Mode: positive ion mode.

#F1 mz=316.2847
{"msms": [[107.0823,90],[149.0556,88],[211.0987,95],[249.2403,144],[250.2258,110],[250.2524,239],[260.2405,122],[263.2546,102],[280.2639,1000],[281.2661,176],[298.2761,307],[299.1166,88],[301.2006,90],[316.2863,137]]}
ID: Ion formula C18H38NO3+; adduct and structure open. Estimated probability 0.91. RT = 287 s.
Peaks: 250.2524 = C17H32N+ (loss of CH6O3); 280.2639 = C18H34NO+ (loss of 2 H2O); 298.2761 = C18H36NO2+ (loss of H2O); 316.2863 = precursor

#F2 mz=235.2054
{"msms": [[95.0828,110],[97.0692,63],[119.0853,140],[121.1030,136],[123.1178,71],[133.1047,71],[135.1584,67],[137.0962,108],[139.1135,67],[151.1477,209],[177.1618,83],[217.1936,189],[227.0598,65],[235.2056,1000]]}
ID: Ion formula C16H27O+; adduct and structure open. Estimated probability 0.96. RT = 348 s.
Peaks: 119.0853 = C9H11+; 121.1030 = C9H13+; 123.1178 = C9H15+; 137.0962 = C9H13O+ (loss of C7H14); 139.1135 = C9H15O+ (loss of C7H12); 151.1477 = C11H19+ (loss of C5H8O); 177.1618 = C13H21+ (loss of C3H6O); 217.1936 = C16H25+ (loss of H2O); 235.2056 = precursor

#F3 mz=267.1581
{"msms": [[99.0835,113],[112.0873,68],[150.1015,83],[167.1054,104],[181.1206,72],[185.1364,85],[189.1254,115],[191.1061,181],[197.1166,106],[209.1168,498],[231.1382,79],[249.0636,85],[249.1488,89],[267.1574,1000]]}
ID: Ion formula C15H23O4+; adduct and structure open. Estimated probability 0.91. RT = 187 s.
Peaks: 167.1054 = C10H15O2+; 181.1206 = C11H17O2+ (loss of C4H6O2); 189.1254 = C13H17O+ (loss of C2H6O3); 191.1061 = C12H15O2+ (loss of C3H8O2); 197.1166 = C11H17O3+ (loss of C4H6O); 209.1168 = C12H17O3+ (loss of C3H6O); 231.1382 = C15H19O2+ (loss of 2 H2O); 249.1488 = C15H21O3+ (loss of H2O); 267.1574 = precursor

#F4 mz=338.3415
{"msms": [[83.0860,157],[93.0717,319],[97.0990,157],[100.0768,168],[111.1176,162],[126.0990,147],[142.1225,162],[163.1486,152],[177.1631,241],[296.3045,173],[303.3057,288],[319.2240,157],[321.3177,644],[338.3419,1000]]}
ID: Ion formula C22H44NO+; adduct and structure open. Estimated probability 0.94. RT = 504 s.
Peaks: 83.0860 = C6H11+; 93.0717 = C7H9+; 100.0768 = C5H10NO+; 111.1176 = C8H15+; 142.1225 = C8H16NO+; 163.1486 = C12H19+; 177.1631 = C13H21+; 303.3057 = C22H39+ (loss of H2O + NH3); 321.3177 = C22H41O+ (loss of NH3); 338.3419 = precursor

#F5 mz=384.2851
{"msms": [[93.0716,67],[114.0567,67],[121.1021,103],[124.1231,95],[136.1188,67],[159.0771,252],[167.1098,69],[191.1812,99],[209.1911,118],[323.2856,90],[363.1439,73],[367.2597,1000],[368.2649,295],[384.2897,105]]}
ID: Tentative composition C20H38N3O4+. Estimated probability 0.90. RT = 312 s.
Peaks: 93.0716 = C7H9+; 114.0567 = C5H8NO2+; 121.1021 = C9H13+; 159.0771 = C6H11N2O3+; 191.1812 = C14H23+; 209.1911 = C14H25O+; 367.2597 = C20H35N2O4+ (loss of NH3); 384.2897 = precursor

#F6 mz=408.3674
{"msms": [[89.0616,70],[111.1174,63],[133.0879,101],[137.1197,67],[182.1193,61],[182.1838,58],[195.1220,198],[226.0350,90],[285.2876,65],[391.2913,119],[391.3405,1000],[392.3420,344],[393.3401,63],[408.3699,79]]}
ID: C22H50NO5+; most likely C22H46O5 as [M+NH4]+. No structure assigned. Estimated probability 0.93. RT = 443 s.
Ranked candidates for C22H46O5 [M+NH4]+: 2-[2-[2-(2-tetradecoxyethoxy)ethoxy]ethoxy]ethanol, CCCCCCCCCCCCCCOCCOCCOCCOCCO, p=45%; CCCCCCCCCCC(C)CCOCCOCCOCCOCCO (in silico), p=3%; none of these, p=52%
Peaks: 111.1174 = C8H15+; 195.1220 = C8H19O5+; 391.3405 = C22H47O5+ (loss of NH3); 408.3699 = precursor

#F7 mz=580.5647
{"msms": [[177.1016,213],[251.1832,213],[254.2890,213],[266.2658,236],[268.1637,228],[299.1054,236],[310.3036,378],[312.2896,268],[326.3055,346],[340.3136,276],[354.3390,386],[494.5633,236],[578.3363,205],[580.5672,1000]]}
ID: Level 3: Cer 37:1;O2 | C37H73NO3 | [M+H]+. RT = 560 s.
Peaks: 312.2896 = C19H38NO2+; 326.3055 = C20H40NO2+; 354.3390 = C22H44NO2+; 494.5633 = C34H72N+ (loss of C3H2O3); 580.5672 = precursor

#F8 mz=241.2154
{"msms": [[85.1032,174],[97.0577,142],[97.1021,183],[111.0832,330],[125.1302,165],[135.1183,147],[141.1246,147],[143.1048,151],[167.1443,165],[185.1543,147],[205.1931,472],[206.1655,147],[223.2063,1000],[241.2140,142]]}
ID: Ion formula C15H29O2+; adduct and structure open. Estimated probability 0.99. RT = 415 s.
Peaks: 97.1021 = C7H13+; 143.1048 = C8H15O2+ (loss of C7H14); 167.1443 = C11H19O+ (loss of C4H10O); 185.1543 = C11H21O2+ (loss of C4H8); 205.1931 = C15H25+ (loss of 2 H2O); 223.2063 = C15H27O+ (loss of H2O); 241.2140 = precursor

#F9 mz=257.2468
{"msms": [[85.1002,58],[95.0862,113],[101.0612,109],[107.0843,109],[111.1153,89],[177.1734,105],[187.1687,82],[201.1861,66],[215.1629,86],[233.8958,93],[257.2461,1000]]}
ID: Ion formula C16H33O2+; adduct and structure open. Class: Fatty Acyls. Estimated probability 0.95. RT = 457 s.
Peaks: 85.1002 = C6H13+; 95.0862 = C7H11+; 101.0612 = C5H9O2+; 107.0843 = C8H11+; 111.1153 = C8H15+; 187.1687 = C11H23O2+ (loss of C5H10); 201.1861 = C12H25O2+ (loss of C4H8); 257.2461 = precursor

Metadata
Organism or sample type: Homo sapiens
Acquired on: maXis
Material: skin swab, armpit
Clinical group: healthy
Time: Week 8
Method: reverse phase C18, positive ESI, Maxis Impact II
Study: Lululemon clothes study
Repository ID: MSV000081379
